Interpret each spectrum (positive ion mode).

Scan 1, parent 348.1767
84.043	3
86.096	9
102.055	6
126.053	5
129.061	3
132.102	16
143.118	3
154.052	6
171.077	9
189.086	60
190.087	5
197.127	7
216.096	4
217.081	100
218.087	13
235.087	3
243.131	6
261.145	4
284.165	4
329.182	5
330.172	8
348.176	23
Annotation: C14H26N3O7+; most likely C14H25N3O7 as [M+H]+. No structure assigned. tR 2.2 min.
Fragment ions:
  348.176 = precursor
  217.081 = C8H13N2O5+
  197.127 = C10H17N2O2+
  189.086 = C7H13N2O4+
  171.077 = C7H11N2O3+
  132.102 = C6H14NO2+
  102.055 = C4H8NO2+
  86.096 = C5H12N+

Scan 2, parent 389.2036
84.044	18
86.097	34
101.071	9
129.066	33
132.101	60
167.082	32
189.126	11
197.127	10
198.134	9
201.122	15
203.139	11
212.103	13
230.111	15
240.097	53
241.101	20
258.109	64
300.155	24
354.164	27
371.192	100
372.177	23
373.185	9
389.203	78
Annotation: C16H29N4O7+; most likely C16H28N4O7 as [M+H]+. No structure assigned. tR 2.3 min.
Fragment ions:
  389.203 = precursor
  372.177 = C16H26N3O7+ loss of NH3
  371.192 = C16H27N4O6+ loss of H2O
  354.164 = C16H24N3O6+ loss of H2O + NH3
  300.155 = C13H22N3O5+ loss of C3H7NO2
  240.097 = C10H14N3O4+
  212.103 = C9H14N3O3+
  203.139 = C9H19N2O3+
  201.122 = C9H17N2O3+
  197.127 = C10H17N2O2+
  189.126 = C13H17O+
  132.101 = C6H14NO2+
  129.066 = C5H9N2O2+
  101.071 = C4H9N2O+
  86.097 = C5H12N+
  84.044 = C4H6NO+

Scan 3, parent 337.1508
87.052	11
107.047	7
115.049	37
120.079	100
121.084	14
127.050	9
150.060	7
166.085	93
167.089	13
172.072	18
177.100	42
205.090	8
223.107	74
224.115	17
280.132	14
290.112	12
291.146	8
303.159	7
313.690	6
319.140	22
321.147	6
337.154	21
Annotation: C15H21N4O5+; most likely C15H20N4O5 as [M+H]+. No structure assigned. Likely class: Polypeptides. tR 2.3 min.
Fragment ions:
  319.140 = C15H19N4O4+ loss of H2O
  291.146 = C14H19N4O3+ loss of CH2O2
  290.112 = C14H16N3O4+ loss of CH5NO
  224.115 = C11H16N2O3+•
  223.107 = C11H15N2O3+
  172.072 = C6H10N3O3+
  166.085 = C9H12NO2+
  127.050 = C5H7N2O2+
  120.079 = C8H10N+
  115.049 = C4H7N2O2+
Ranked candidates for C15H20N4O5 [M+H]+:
  20% NCC(=O)NCC(=O)NCC(=O)NC(Cc1ccccc1)C(=O)O (in silico)
  80% none of these

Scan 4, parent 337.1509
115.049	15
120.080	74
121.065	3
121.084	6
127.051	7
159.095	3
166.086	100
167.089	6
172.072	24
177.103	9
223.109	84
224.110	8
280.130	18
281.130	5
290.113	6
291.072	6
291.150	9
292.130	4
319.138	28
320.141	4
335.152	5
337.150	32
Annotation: C15H21N4O5+; most likely C15H20N4O5 as [M+H]+. No structure assigned. Likely class: Polypeptides. tR 2.3 min.
Fragment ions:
  337.150 = precursor
  319.138 = C15H19N4O4+ loss of H2O
  290.113 = C14H16N3O4+ loss of CH5NO
  223.109 = C14H13N3+•
  166.086 = C9H12NO2+
  127.051 = C5H7N2O2+
  120.080 = C8H10N+
  115.049 = C4H7N2O2+
Ranked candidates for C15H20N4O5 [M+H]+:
  20% NCC(=O)NCC(=O)NCC(=O)NC(Cc1ccccc1)C(=O)O (in silico)
  80% none of these

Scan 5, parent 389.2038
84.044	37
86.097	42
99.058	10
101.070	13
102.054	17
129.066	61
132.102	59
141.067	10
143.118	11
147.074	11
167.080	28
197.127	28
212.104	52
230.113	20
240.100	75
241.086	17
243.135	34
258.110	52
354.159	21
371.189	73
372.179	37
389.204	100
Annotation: C16H29N4O7+; most likely C16H28N4O7 as [M+H]+. No structure assigned. tR 2.3 min.
Fragment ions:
  389.204 = precursor
  371.189 = C16H27N4O6+ loss of H2O
  243.135 = C14H17N3O+•
  230.113 = C9H16N3O4+
  167.080 = C8H11N2O2+
  143.118 = C7H15N2O+
  132.102 = C6H14NO2+
  129.066 = C5H9N2O2+
  102.054 = C4H8NO2+
  101.070 = C4H9N2O+
  86.097 = C5H12N+
  84.044 = C4H6NO+

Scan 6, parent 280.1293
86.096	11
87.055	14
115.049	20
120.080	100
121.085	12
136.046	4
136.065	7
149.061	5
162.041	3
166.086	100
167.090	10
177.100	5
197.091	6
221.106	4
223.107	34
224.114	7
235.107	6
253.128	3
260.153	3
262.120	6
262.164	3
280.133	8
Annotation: The ion is C13H18N3O4+. Likely class: Carboxylic acids and derivatives. May be an in-source fragment of scan 4. tR 2.3 min.
Fragment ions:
  235.107 = C12H15N2O3+ loss of CH3NO
  223.107 = C11H15N2O3+ loss of C2H3NO
  197.091 = C9H13N2O3+ loss of C4H5NO
  166.086 = C9H12NO2+
  120.080 = C8H10N+
  115.049 = C4H7N2O2+
  87.055 = C3H7N2O+
  86.096 = C5H12N+

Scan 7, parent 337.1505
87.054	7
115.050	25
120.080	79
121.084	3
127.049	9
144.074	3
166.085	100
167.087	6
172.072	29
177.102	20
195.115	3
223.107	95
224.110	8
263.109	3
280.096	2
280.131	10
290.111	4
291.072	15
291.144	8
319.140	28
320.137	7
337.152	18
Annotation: C15H21N4O5+; most likely C15H20N4O5 as [M+H]+. No structure assigned. Likely class: Polypeptides. tR 2.3 min.
Fragment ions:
  337.152 = precursor
  319.140 = C15H19N4O4+ loss of H2O
  291.144 = C14H19N4O3+ loss of CH2O2
  223.107 = C11H15N2O3+
  172.072 = C6H10N3O3+
  166.085 = C9H12NO2+
  127.049 = C5H7N2O2+
  120.080 = C8H10N+
  115.050 = C4H7N2O2+
  87.054 = C3H7N2O+
Ranked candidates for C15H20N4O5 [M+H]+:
  20% NCC(=O)NCC(=O)NCC(=O)NC(Cc1ccccc1)C(=O)O (in silico)
  80% none of these

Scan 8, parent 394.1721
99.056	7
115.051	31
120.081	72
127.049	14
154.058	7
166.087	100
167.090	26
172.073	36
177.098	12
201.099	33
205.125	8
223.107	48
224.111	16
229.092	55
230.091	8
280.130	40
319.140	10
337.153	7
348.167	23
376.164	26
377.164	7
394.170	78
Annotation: C17H24N5O6+; most likely C17H23N5O6 as [M+H]+. No structure assigned. Likely class: Polypeptides. tR 2.3 min.
Fragment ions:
  394.170 = precursor
  348.167 = C16H22N5O4+ loss of CH2O2
  319.140 = C15H19N4O4+ loss of C2H5NO2
  230.091 = C12H12N3O2+
  229.092 = C8H13N4O4+
  223.107 = C11H15N2O3+
  166.087 = C9H12NO2+
  120.081 = C8H10N+
  99.056 = C4H7N2O+
Ranked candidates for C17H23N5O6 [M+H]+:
  22% NCC(=O)NCC(=O)NCC(=O)NCC(=O)NC(Cc1ccccc1)C(=O)O (in silico)
  78% none of these

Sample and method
Organism: Homo sapiens
Acquired on: maXis impact HD
Preparation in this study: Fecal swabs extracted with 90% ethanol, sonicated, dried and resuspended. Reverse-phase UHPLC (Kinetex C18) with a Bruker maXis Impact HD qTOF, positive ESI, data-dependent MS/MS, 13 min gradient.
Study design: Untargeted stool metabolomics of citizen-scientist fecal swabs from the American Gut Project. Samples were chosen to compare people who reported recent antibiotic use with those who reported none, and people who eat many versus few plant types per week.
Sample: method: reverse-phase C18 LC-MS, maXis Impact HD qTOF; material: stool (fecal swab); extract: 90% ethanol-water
Project: American Gut Phase 1 - Metabolomics
